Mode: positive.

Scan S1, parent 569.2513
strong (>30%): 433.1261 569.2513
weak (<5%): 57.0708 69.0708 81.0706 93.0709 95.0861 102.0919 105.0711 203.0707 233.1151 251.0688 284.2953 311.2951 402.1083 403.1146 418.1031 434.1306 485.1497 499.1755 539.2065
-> No annotation. Collision energy 27.5.

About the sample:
Organism listed for the study: Amorpha fruticosa
MS platform: Q Exactive
Study: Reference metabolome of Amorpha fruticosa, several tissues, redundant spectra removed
